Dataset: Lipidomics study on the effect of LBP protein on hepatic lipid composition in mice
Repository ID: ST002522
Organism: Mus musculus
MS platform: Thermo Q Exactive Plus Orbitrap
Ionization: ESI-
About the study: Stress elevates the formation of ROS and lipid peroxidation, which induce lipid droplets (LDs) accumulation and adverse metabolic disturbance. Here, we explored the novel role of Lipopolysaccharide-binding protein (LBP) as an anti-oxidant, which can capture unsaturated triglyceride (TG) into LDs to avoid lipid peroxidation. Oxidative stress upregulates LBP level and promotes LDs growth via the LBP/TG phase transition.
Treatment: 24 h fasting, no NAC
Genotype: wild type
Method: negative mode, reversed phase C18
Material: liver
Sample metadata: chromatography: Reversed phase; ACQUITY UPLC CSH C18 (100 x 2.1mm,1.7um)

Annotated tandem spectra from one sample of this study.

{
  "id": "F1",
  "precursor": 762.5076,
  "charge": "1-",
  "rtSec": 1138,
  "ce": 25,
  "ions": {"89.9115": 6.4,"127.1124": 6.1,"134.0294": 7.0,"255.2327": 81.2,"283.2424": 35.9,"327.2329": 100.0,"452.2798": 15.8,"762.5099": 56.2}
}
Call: Ion C43H73NO8P-, likely [M-H]- of C43H74NO8P; structure open. Likely class: Glycerophospholipids. Estimated probability 1.00.
Peak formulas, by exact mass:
127.1124 = C8H15O-
255.2327 = C16H31O2-
283.2424 = C21H31-
327.2329 = C22H31O2-
452.2798 = C28H38NO4-
762.5099 = C43H73NO8P- (precursor)

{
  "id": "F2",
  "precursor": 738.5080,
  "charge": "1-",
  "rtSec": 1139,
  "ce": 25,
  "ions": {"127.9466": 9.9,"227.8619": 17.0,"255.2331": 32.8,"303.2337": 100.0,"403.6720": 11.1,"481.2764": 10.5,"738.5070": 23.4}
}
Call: Ion C41H73NO8P-, likely [M-H]- of C41H74NO8P; structure open. Likely class: Glycerophospholipids. Estimated probability 0.98.
Peak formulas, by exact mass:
255.2331 = C16H31O2-
303.2337 = C20H31O2-
738.5070 = C41H73NO8P- (precursor)

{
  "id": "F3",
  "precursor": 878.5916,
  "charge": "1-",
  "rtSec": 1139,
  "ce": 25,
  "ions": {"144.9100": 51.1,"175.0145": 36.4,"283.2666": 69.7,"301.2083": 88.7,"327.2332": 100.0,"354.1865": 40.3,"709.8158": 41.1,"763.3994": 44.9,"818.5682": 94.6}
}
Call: [M+HCOO]- of PC 40:6, C48H84NO8P. Estimated probability 0.92.
Peak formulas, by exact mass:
327.2332 = C22H31O2-
354.1865 = C25H24NO-
818.5682 = C47H81NO8P- (loss of C2H4O2)

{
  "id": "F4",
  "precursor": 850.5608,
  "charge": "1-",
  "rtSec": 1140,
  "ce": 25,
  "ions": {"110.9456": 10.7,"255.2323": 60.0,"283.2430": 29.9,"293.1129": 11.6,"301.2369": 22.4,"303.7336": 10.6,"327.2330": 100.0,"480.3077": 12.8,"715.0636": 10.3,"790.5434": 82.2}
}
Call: phosphatidylcholine; PC 16:0_22:6; C46H80NO8P; [M+HCOO]-.
Peak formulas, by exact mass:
255.2323 = C16H31O2-
283.2430 = C21H31-
327.2330 = C22H31O2-
480.3077 = C23H47NO7P-

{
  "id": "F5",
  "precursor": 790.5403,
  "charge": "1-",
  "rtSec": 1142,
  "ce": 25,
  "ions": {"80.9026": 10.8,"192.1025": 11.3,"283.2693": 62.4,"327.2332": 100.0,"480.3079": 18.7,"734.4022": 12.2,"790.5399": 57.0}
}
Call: Ion C45H77NO8P-, likely [M-H]- of C45H78NO8P; structure open. Likely class: Glycerophospholipids. Estimated probability 0.97.
Peak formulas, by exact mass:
192.1025 = C11H14NO2-
327.2332 = C22H31O2-
480.3079 = C23H47NO7P-
790.5399 = C45H77NO8P- (precursor)

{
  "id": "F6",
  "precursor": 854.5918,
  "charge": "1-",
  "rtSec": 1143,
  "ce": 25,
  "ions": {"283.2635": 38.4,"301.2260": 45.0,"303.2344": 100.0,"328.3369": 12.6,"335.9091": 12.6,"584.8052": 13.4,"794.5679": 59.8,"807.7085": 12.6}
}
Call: [M+HCOO]- of PC 18:0_20:4, C46H84NO8P (rule-based lipid annotation).
Peak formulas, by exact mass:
283.2635 = C18H35O2-
794.5679 = C45H81NO8P- (loss of C2H4O2)

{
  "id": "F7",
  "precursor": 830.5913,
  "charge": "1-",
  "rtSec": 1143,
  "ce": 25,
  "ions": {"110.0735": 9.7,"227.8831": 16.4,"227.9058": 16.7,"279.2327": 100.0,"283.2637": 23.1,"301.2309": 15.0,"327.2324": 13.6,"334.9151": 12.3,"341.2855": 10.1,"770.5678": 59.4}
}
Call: Fragments are those of a phosphatidylcholine. Mass fits PC 18:0_18:2, C44H84NO8P, as [M+HCOO]-.
Peak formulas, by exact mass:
279.2327 = C18H31O2-
283.2637 = C18H35O2-
327.2324 = C22H31O2-
341.2855 = C24H37O-
770.5678 = C43H81NO8P- (loss of C2H4O2)

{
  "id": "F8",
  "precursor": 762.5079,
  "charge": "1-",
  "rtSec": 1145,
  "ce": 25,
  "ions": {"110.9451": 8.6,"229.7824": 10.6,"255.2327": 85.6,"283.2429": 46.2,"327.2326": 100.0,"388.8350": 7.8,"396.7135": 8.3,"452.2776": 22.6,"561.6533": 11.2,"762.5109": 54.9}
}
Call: Ion C43H73NO8P-, likely [M-H]- of C43H74NO8P; structure open. Likely class: Glycerophospholipids. Estimated probability 0.97.
Peak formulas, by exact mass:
255.2327 = C16H31O2-
283.2429 = C21H31-
327.2326 = C22H31O2-
452.2776 = C21H43NO7P-
762.5109 = C43H73NO8P- (precursor)
